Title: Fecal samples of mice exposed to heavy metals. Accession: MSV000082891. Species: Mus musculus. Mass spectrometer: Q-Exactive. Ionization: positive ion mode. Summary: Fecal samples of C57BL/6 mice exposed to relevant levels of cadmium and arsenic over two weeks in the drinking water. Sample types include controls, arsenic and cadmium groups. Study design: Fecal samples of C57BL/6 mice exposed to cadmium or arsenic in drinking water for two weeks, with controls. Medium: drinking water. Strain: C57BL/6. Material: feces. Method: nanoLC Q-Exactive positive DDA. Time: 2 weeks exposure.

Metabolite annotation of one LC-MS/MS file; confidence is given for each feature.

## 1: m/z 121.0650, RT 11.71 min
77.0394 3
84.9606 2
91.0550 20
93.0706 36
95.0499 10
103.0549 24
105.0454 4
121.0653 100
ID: Composition C8H9O+; not identified further.
Peaks:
- 77.0394: C6H5+ loss of C2H4O
- 91.0550: C7H7+ loss of CH2O
- 93.0706: C7H9+ loss of CO
- 95.0499: C6H7O+ loss of C2H2
- 103.0549: C8H7+ loss of H2O
- 121.0653: C8H9O+ precursor

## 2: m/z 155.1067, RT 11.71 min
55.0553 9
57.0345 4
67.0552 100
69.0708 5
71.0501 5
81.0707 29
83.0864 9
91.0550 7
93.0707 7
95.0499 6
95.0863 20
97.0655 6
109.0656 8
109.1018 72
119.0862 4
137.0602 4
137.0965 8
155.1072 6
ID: Composition C9H15O2+; not identified further.
Peaks:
- 55.0553: C4H7+
- 57.0345: C3H5O+ loss of C6H10O
- 67.0552: C5H7+ loss of C4H8O2
- 69.0708: C5H9+ loss of C4H6O2
- 71.0501: C4H7O+ loss of C5H8O
- 81.0707: C6H9+ loss of C3H6O2
- 83.0864: C6H11+ loss of C3H4O2
- 91.0550: C7H7+ loss of C2H8O2
- 93.0707: C7H9+ loss of C2H6O2
- 95.0499: C6H7O+ loss of C3H8O
- 95.0863: C7H11+ loss of C2H4O2
- 97.0655: C6H9O+ loss of C3H6O
- 109.0656: C7H9O+ loss of C2H6O
- 109.1018: C8H13+ loss of CH2O2
- 119.0862: C9H11+ loss of 2 H2O
- 137.0965: C9H13O+ loss of H2O
- 155.1072: C9H15O2+ precursor

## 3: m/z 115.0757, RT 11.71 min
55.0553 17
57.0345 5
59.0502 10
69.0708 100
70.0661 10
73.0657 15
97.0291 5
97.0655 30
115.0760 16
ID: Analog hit: Mevalolactone | CC1(O)CCOC(=O)C1 | [M+H]+ | delta -15.9949 | -O. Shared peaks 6, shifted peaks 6. So [M+H]+ of C6H10O2. Probably one oxygen fewer (a deoxy form); the site is not known. The formula is firmer than the structure.
Peaks:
- 55.0553: C4H7+ loss of C2H4O2
- 59.0502: C3H7O+ loss of C3H4O
- 69.0708: C5H9+ loss of CH2O2
- 73.0657: C4H9O+ loss of C2H2O
- 97.0655: C6H9O+ loss of H2O
- 115.0760: C6H11O2+ precursor

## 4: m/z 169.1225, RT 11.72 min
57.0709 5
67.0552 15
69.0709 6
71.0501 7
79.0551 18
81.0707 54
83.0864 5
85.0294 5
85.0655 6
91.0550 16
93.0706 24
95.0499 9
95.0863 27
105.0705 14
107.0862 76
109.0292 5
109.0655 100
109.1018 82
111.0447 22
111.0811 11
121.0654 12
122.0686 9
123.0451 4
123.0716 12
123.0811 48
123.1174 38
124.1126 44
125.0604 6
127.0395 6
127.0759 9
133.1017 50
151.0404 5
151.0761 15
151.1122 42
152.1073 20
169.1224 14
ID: Likely formula C10H16O2 ([M+H]+, ion C10H17O2+).
Peaks:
- 57.0709: C4H9+
- 67.0552: C5H7+
- 69.0709: C5H9+
- 71.0501: C4H7O+ loss of C6H10O
- 79.0551: C6H7+ loss of C4H10O2
- 81.0707: C6H9+ loss of C4H8O2
- 83.0864: C6H11+ loss of C4H6O2
- 85.0294: C4H5O2+ loss of C6H12
- 85.0655: C5H9O+ loss of C5H8O
- 91.0550: C7H7+ loss of C3H10O2
- 93.0706: C7H9+ loss of C3H8O2
- 95.0499: C6H7O+ loss of C4H10O
- 95.0863: C7H11+ loss of C3H6O2
- 105.0705: C8H9+ loss of C2H8O2
- 107.0862: C8H11+ loss of C2H6O2
- 109.0655: C7H9O+ loss of C3H8O
- 109.1018: C8H13+ loss of C2H4O2
- 111.0447: C6H7O2+ loss of C4H10
- 111.0811: C7H11O+ loss of C3H6O
- 121.0654: C8H9O+ loss of C2H8O
- 123.0811: C8H11O+ loss of C2H6O
- 123.1174: C9H15+ loss of CH2O2
- 125.0604: C7H9O2+ loss of C3H8
- 127.0759: C7H11O2+ loss of C3H6
- 133.1017: C10H13+ loss of 2 H2O
- 151.1122: C10H15O+ loss of H2O
- 169.1224: C10H17O2+ precursor
Structure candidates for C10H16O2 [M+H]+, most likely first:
- 0.11 diosphenol, CC1=C(O)C(=O)C(C(C)C)CC1
- 0.05 Geranic acid, CC(C)=CCCC(C)=CC(=O)O
- 0.04 Massoia lactone, CCCCCC1CC=CC(=O)O1
- 0.80 none of these

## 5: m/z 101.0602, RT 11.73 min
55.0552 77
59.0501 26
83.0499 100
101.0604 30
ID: Level 3: related to the [M+H]+ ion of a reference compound, Cc1cc(O)c(C)o1, with -C (-12.0000 Da). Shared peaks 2, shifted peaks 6. Formula C5H8O2, [M+H]+. The scaffold is a hypothesis.
Peaks:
- 55.0552: C4H7+ loss of CH2O2
- 59.0501: C3H7O+ loss of C2H2O
- 83.0499: C5H7O+ loss of H2O
- 101.0604: C5H9O2+ precursor

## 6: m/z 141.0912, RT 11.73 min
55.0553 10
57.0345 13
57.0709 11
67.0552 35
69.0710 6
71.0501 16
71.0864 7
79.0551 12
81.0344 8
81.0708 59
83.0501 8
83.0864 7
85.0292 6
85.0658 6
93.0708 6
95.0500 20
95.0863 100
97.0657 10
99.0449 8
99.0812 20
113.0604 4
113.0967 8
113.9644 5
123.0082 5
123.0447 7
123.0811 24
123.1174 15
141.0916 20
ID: Likely formula C8H12O2 ([M+H]+, ion C8H13O2+).
Peaks:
- 55.0553: C4H7+ loss of C4H6O2
- 57.0345: C3H5O+ loss of C5H8O
- 57.0709: C4H9+ loss of C4H4O2
- 67.0552: C5H7+ loss of C3H6O2
- 69.0710: C5H9+ loss of C3H4O2
- 71.0501: C4H7O+ loss of C4H6O
- 71.0864: C5H11+ loss of C3H2O2
- 79.0551: C6H7+ loss of C2H6O2
- 81.0344: C5H5O+ loss of C3H8O
- 81.0708: C6H9+ loss of C2H4O2
- 83.0501: C5H7O+ loss of C3H6O
- 83.0864: C6H11+ loss of C2H2O2
- 85.0292: C4H5O2+ loss of C4H8
- 85.0658: C5H9O+ loss of C3H4O
- 93.0708: C7H9+ loss of CH4O2
- 95.0500: C6H7O+ loss of C2H6O
- 95.0863: C7H11+ loss of CH2O2
- 97.0657: C6H9O+ loss of C2H4O
- 99.0449: C5H7O2+ loss of C3H6
- 99.0812: C6H11O+ loss of C2H2O
- 113.0604: C6H9O2+ loss of C2H4
- 113.0967: C7H13O+ loss of CO
- 123.0811: C8H11O+ loss of H2O
- 141.0916: C8H13O2+ precursor

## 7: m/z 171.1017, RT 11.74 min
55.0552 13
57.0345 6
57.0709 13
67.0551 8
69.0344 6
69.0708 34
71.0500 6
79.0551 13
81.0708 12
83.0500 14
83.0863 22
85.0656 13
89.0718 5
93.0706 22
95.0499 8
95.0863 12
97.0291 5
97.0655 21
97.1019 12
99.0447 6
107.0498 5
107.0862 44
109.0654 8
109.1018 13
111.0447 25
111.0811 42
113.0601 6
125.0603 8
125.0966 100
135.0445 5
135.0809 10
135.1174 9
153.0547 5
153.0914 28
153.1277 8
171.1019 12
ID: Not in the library, but it fragments like 6-[(2Z)-pent-2-en-1-yl]oxan-2-one (CCC=CCC1CCCC(=O)O1) offset by +1.9793 = +O -CH2. 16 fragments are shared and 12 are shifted. Likely C9H14O3, observed as [M+H]+. The formula is firmer than the structure.
Peaks:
- 55.0552: C4H7+
- 57.0345: C3H5O+
- 67.0551: C5H7+
- 69.0344: C4H5O+
- 69.0708: C5H9+
- 71.0500: C4H7O+
- 79.0551: C6H7+ loss of C3H8O3
- 81.0708: C6H9+ loss of C3H6O3
- 83.0500: C5H7O+ loss of C4H8O2
- 83.0863: C6H11+ loss of C3H4O3
- 85.0656: C5H9O+ loss of C4H6O2
- 93.0706: C7H9+ loss of C2H6O3
- 95.0499: C6H7O+ loss of C3H8O2
- 95.0863: C7H11+ loss of C2H4O3
- 97.0291: C5H5O2+ loss of C4H10O
- 97.0655: C6H9O+ loss of C3H6O2
- 97.1019: C7H13+ loss of C2H2O3
- 99.0447: C5H7O2+ loss of C4H8O
- 107.0498: C7H7O+ loss of C2H8O2
- 107.0862: C8H11+ loss of CH2O2 + H2O
- 109.0654: C7H9O+ loss of C2H6O2
- 109.1018: C8H13+ loss of CH2O3
- 111.0447: C6H7O2+ loss of C3H8O
- 111.0811: C7H11O+ loss of C2H4O2
- 113.0601: C6H9O2+ loss of C3H6O
- 125.0603: C7H9O2+ loss of C2H6O
- 125.0966: C8H13O+ loss of CH2O2
- 135.0809: C9H11O+ loss of 2 H2O
- 153.0914: C9H13O2+ loss of H2O
- 171.1019: C9H15O3+ precursor

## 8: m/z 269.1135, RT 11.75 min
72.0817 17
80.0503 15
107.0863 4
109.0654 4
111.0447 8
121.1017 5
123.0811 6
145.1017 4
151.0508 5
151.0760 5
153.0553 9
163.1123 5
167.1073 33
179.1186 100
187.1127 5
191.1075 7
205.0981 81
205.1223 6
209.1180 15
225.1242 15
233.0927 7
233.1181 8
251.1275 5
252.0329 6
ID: Likely formula C12H16N2O5 ([M+H]+, ion C12H17N2O5+).
Peaks:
- 72.0817: C4H10N+
- 80.0503: C5H6N+
- 107.0863: C8H11+
- 109.0654: C7H9O+
- 111.0447: C6H7O2+
- 121.1017: C9H13+
- 123.0811: C8H11O+
- 145.1017: C11H13+
- 151.0508: C7H7N2O2+
- 151.0760: C9H11O2+
- 153.0553: C8H9O3+
- 163.1123: C11H15O+
- 167.1073: C10H15O2+
- 179.1186: C10H15N2O+ loss of C2H2O4
- 205.0981: C11H13N2O2+ loss of CH2O2 + H2O
- 225.1242: C11H17N2O3+ loss of CO2
- 233.0927: C12H13N2O3+ loss of 2 H2O
Structure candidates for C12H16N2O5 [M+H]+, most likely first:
- 0.22 CC(C)C(NC(=O)Cn1cccc1C(=O)O)C(=O)O (in silico)
- 0.78 none of these

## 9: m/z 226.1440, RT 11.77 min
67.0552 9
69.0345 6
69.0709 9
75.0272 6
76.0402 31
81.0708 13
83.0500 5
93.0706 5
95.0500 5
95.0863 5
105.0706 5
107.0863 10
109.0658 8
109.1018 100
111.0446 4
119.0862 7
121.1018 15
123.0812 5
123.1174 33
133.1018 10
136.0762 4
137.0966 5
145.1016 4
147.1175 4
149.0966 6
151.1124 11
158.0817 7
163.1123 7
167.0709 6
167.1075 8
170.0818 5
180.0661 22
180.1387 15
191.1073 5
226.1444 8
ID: Composition C12H20NO3+; not identified further. Likely class: Carboxylic acids and derivatives.
Peaks:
- 67.0552: C5H7+
- 69.0345: C4H5O+
- 69.0709: C5H9+
- 76.0402: C2H6NO2+
- 81.0708: C6H9+
- 83.0500: C5H7O+
- 93.0706: C7H9+
- 95.0500: C6H7O+
- 95.0863: C7H11+
- 105.0706: C8H9+
- 107.0863: C8H11+
- 109.0658: C7H9O+
- 109.1018: C8H13+
- 111.0446: C6H7O2+
- 119.0862: C9H11+
- 121.1018: C9H13+
- 123.0812: C8H11O+
- 123.1174: C9H15+
- 133.1018: C10H13+ loss of C2H7NO3
- 136.0762: C8H10NO+ loss of C4H10O2
- 137.0966: C9H13O+ loss of C3H7NO2
- 145.1016: C11H13+ loss of CH7NO3
- 147.1175: C11H15+ loss of CH5NO3
- 149.0966: C10H13O+ loss of C2H7NO2
- 151.1124: C10H15O+ loss of C2H5NO2
- 158.0817: C7H12NO3+ loss of C5H8
- 163.1123: C11H15O+ loss of CH5NO2
- 167.0709: C9H11O3+ loss of C3H9N
- 167.1075: C10H15O2+ loss of C2H5NO
- 170.0818: C8H12NO3+ loss of C4H8
- 180.1387: C11H18NO+ loss of CH2O2
- 191.1073: C12H15O2+ loss of H2O + NH3
- 226.1444: C12H20NO3+ precursor
Structure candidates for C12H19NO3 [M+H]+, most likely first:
- 0.12 2-(3,7-dimethylocta-2,6-dienoylamino)acetic acid, CC(C)=CCCC(C)=CC(=O)NCC(=O)O (in silico)
- 0.03 (2-amino-2-oxoethyl) 3,7-dimethylocta-2,6-dienoate, CC(C)=CCCC(C)=CC(=O)OCC(N)=O
- 0.03 2-(2-aminoacetyl)-3,7-dimethylocta-2,6-dienoic acid, CC(C)=CCCC(C)=C(C(=O)O)C(=O)CN
- 0.82 none of these

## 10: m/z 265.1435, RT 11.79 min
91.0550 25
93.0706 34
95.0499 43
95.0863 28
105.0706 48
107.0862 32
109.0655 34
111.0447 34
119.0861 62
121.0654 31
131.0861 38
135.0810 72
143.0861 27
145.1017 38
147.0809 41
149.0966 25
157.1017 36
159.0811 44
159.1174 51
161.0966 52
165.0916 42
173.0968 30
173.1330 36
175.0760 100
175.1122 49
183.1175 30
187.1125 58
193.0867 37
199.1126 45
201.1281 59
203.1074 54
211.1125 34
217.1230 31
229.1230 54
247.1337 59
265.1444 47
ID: Composition C15H21O4+; not identified further.
Peaks:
- 91.0550: C7H7+
- 93.0706: C7H9+
- 95.0499: C6H7O+
- 95.0863: C7H11+
- 105.0706: C8H9+
- 107.0862: C8H11+
- 109.0655: C7H9O+
- 111.0447: C6H7O2+
- 119.0861: C9H11+
- 121.0654: C8H9O+
- 131.0861: C10H11+
- 135.0810: C9H11O+
- 143.0861: C11H11+
- 145.1017: C11H13+
- 147.0809: C10H11O+
- 149.0966: C10H13O+
- 157.1017: C12H13+
- 159.0811: C11H11O+
- 159.1174: C12H15+
- 161.0966: C11H13O+
- 165.0916: C10H13O2+
- 173.0968: C12H13O+ loss of C3H8O3
- 173.1330: C13H17+ loss of C2H4O4
- 175.0760: C11H11O2+ loss of C4H10O2
- 175.1122: C12H15O+ loss of C3H6O3
- 183.1175: C14H15+ loss of CH6O4
- 187.1125: C13H15O+ loss of C2H6O3
- 193.0867: C11H13O3+ loss of C4H8O
- 199.1126: C14H15O+ loss of CH6O3
- 201.1281: C14H17O+ loss of CH2O2 + H2O
- 203.1074: C13H15O2+ loss of C2H6O2
- 211.1125: C15H15O+ loss of 3 H2O
- 217.1230: C14H17O2+ loss of CH4O2
- 229.1230: C15H17O2+ loss of 2 H2O
- 247.1337: C15H19O3+ loss of H2O
- 265.1444: C15H21O4+ precursor

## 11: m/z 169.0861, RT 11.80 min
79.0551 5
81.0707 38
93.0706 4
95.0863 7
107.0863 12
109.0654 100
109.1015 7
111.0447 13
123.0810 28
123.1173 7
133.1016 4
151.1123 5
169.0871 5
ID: Composition C9H13O3+; not identified further.
Peaks:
- 79.0551: C6H7+ loss of C3H6O3
- 81.0707: C6H9+ loss of C3H4O3
- 93.0706: C7H9+ loss of C2H4O3
- 95.0863: C7H11+ loss of C2H2O3
- 107.0863: C8H11+ loss of CH2O3
- 109.0654: C7H9O+ loss of C2H4O2
- 111.0447: C6H7O2+ loss of C3H6O
- 123.0810: C8H11O+ loss of CH2O2
- 169.0871: C9H13O3+ precursor

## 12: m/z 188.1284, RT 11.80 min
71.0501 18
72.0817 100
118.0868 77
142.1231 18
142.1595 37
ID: Likely formula C9H17NO3 ([M+H]+, ion C9H18NO3+). Likely class: Carboxylic acids and derivatives.
Peaks:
- 71.0501: C4H7O+
- 72.0817: C4H10N+
- 118.0868: C5H12NO2+ loss of C4H6O
- 142.1231: C8H16NO+ loss of CH2O2

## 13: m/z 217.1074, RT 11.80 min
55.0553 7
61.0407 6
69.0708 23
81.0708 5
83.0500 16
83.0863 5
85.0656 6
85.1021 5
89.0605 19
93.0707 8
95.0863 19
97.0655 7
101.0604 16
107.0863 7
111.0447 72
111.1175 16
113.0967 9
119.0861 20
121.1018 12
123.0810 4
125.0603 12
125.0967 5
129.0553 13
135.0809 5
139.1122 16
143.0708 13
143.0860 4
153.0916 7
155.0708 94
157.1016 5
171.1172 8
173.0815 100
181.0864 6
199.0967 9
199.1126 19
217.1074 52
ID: Composition C10H17O5+; not identified further.
Peaks:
- 55.0553: C4H7+
- 69.0708: C5H9+
- 81.0708: C6H9+
- 83.0500: C5H7O+
- 83.0863: C6H11+
- 85.0656: C5H9O+
- 85.1021: C6H13+
- 89.0605: C4H9O2+
- 93.0707: C7H9+
- 95.0863: C7H11+
- 97.0655: C6H9O+
- 101.0604: C5H9O2+
- 107.0863: C8H11+
- 111.0447: C6H7O2+
- 111.1175: C8H15+
- 113.0967: C7H13O+
- 119.0861: C9H11+ loss of CH6O5
- 121.1018: C9H13+ loss of CH4O5
- 123.0810: C8H11O+ loss of C2H6O4
- 125.0603: C7H9O2+ loss of C3H8O3
- 125.0967: C8H13O+ loss of C2H4O4
- 129.0553: C6H9O3+ loss of C4H8O2
- 135.0809: C9H11O+ loss of CH6O4
- 139.1122: C9H15O+ loss of CH2O4
- 143.0708: C7H11O3+ loss of C3H6O2
- 153.0916: C9H13O2+ loss of CH2O2 + H2O
- 155.0708: C8H11O3+ loss of C2H6O2
- 173.0815: C8H13O4+ loss of C2H4O
- 181.0864: C10H13O3+ loss of 2 H2O
- 199.0967: C10H15O4+ loss of H2O
- 217.1074: C10H17O5+ precursor
Structure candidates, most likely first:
- 0.30 Lactone G (AA-DEG), O=C1CCCCC(=O)OCCOCCO1 as [M+H]+
- 0.10 bis(2-hydroxyethyl) hexanedioate, O=C(CCCCC(=O)OCCO)OCCO as [M+H-H2O]+
- 0.09 6-[2-(2-hydroxyethoxy)ethoxy]-6-oxohexanoic acid, O=C(O)CCCCC(=O)OCCOCCO as [M+H-H2O]+
- 0.51 none of these

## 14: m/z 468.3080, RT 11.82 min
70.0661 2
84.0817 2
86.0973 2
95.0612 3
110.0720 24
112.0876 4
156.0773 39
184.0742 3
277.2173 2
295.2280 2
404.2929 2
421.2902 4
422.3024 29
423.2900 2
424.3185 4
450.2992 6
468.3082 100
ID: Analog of *NC(Cc1cnc[nH]1)C(=O)O with * = one 13:1 alkyl chain; mass difference +132.0423, +C5H8O4. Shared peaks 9, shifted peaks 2. Formula C24H41N3O6, [M+H]+. The formula is firmer than the structure.
Peaks:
- 84.0817: C5H10N+
- 95.0612: C5H7N2+
- 110.0720: C5H8N3+
- 112.0876: C5H10N3+
- 156.0773: C6H10N3O2+
- 422.3024: C23H40N3O4+ loss of CH2O2
- 424.3185: C23H42N3O4+ loss of CO2
- 468.3082: C24H42N3O6+ precursor

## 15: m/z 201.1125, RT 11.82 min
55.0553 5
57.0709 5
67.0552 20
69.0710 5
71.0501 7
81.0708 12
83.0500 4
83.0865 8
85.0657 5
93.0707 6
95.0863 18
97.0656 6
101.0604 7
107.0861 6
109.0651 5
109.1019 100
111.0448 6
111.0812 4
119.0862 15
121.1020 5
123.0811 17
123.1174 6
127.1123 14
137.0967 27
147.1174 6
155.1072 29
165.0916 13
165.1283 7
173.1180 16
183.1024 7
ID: Composition C10H17O4+; not identified further.
Peaks:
- 55.0553: C4H7+
- 57.0709: C4H9+
- 67.0552: C5H7+
- 69.0710: C5H9+
- 71.0501: C4H7O+
- 81.0708: C6H9+
- 83.0500: C5H7O+
- 83.0865: C6H11+
- 85.0657: C5H9O+
- 93.0707: C7H9+
- 95.0863: C7H11+
- 97.0656: C6H9O+
- 101.0604: C5H9O2+
- 107.0861: C8H11+ loss of C2H6O4
- 109.0651: C7H9O+ loss of C3H8O3
- 109.1019: C8H13+ loss of C2H4O4
- 111.0448: C6H7O2+ loss of C4H10O2
- 111.0812: C7H11O+ loss of C3H6O3
- 119.0862: C9H11+ loss of CH6O4
- 121.1020: C9H13+ loss of CH4O4
- 123.0811: C8H11O+ loss of C2H6O3
- 123.1174: C9H15+ loss of CH2O4
- 127.1123: C8H15O+ loss of C2H2O3
- 137.0967: C9H13O+ loss of CH2O2 + H2O
- 155.1072: C9H15O2+ loss of CH2O2
- 165.0916: C10H13O2+ loss of 2 H2O
- 173.1180: C9H17O3+ loss of CO
- 183.1024: C10H15O3+ loss of H2O

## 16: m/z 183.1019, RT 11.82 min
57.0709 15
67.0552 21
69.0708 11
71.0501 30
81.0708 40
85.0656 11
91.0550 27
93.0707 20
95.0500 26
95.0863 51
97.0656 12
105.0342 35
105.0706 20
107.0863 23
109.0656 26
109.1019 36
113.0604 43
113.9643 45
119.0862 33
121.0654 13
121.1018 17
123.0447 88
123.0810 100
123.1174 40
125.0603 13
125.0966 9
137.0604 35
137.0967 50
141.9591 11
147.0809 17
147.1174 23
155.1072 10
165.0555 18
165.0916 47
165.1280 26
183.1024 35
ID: Composition C10H15O3+; not identified further.
Peaks:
- 57.0709: C4H9+
- 67.0552: C5H7+
- 69.0708: C5H9+
- 71.0501: C4H7O+
- 81.0708: C6H9+
- 85.0656: C5H9O+ loss of C5H6O2
- 91.0550: C7H7+ loss of C3H8O3
- 93.0707: C7H9+ loss of C3H6O3
- 95.0500: C6H7O+ loss of C4H8O2
- 95.0863: C7H11+ loss of C3H4O3
- 97.0656: C6H9O+ loss of C4H6O2
- 105.0342: C7H5O+ loss of C3H10O2
- 105.0706: C8H9+ loss of C2H6O3
- 107.0863: C8H11+ loss of C2H4O3
- 109.0656: C7H9O+ loss of C3H6O2
- 109.1019: C8H13+ loss of C2H2O3
- 113.0604: C6H9O2+ loss of C4H6O
- 119.0862: C9H11+ loss of CH2O2 + H2O
- 121.0654: C8H9O+ loss of C2H6O2
- 121.1018: C9H13+ loss of CH2O3
- 123.0447: C7H7O2+ loss of C3H8O
- 123.0810: C8H11O+ loss of C2H4O2
- 125.0603: C7H9O2+ loss of C3H6O
- 125.0966: C8H13O+ loss of C2H2O2
- 137.0604: C8H9O2+ loss of C2H6O
- 137.0967: C9H13O+ loss of CH2O2
- 147.0809: C10H11O+ loss of 2 H2O
- 155.1072: C9H15O2+ loss of CO
- 165.0916: C10H13O2+ loss of H2O
- 183.1024: C10H15O3+ precursor

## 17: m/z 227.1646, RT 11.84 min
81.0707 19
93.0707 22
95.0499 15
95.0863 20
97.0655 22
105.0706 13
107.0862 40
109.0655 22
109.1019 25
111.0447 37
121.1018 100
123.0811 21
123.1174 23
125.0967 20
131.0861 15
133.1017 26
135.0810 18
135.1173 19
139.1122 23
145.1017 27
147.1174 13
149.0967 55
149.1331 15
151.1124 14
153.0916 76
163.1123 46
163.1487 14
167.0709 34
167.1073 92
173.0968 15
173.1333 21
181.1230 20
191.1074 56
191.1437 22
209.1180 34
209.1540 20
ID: Likely formula C13H22O3 ([M+H]+, ion C13H23O3+).
Peaks:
- 81.0707: C6H9+
- 93.0707: C7H9+
- 95.0499: C6H7O+
- 95.0863: C7H11+
- 97.0655: C6H9O+
- 105.0706: C8H9+
- 107.0862: C8H11+
- 109.0655: C7H9O+
- 109.1019: C8H13+
- 111.0447: C6H7O2+
- 121.1018: C9H13+
- 123.0811: C8H11O+
- 123.1174: C9H15+
- 125.0967: C8H13O+
- 131.0861: C10H11+ loss of C3H12O3
- 133.1017: C10H13+ loss of C3H10O3
- 135.1173: C10H15+ loss of C3H8O3
- 139.1122: C9H15O+ loss of C4H8O2
- 145.1017: C11H13+ loss of C2H10O3
- 147.1174: C11H15+ loss of C2H8O3
- 149.0967: C10H13O+ loss of C3H10O2
- 149.1331: C11H17+ loss of C2H6O3
- 151.1124: C10H15O+ loss of C3H8O2
- 153.0916: C9H13O2+ loss of C4H10O
- 163.1123: C11H15O+ loss of C2H8O2
- 163.1487: C12H19+ loss of CH2O2 + H2O
- 167.1073: C10H15O2+ loss of C3H8O
- 173.1333: C13H17+ loss of 3 H2O
- 181.1230: C11H17O2+ loss of C2H6O
- 191.1437: C13H19O+ loss of 2 H2O
- 209.1540: C13H21O2+ loss of H2O

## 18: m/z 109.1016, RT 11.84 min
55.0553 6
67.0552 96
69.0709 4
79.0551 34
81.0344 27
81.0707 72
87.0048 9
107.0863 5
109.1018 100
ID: Composition C8H13+; not identified further.
Peaks:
- 55.0553: C4H7+ loss of C4H6
- 67.0552: C5H7+ loss of C3H6
- 69.0709: C5H9+ loss of C3H4
- 79.0551: C6H7+ loss of C2H6
- 81.0707: C6H9+ loss of C2H4
- 109.1018: C8H13+ precursor
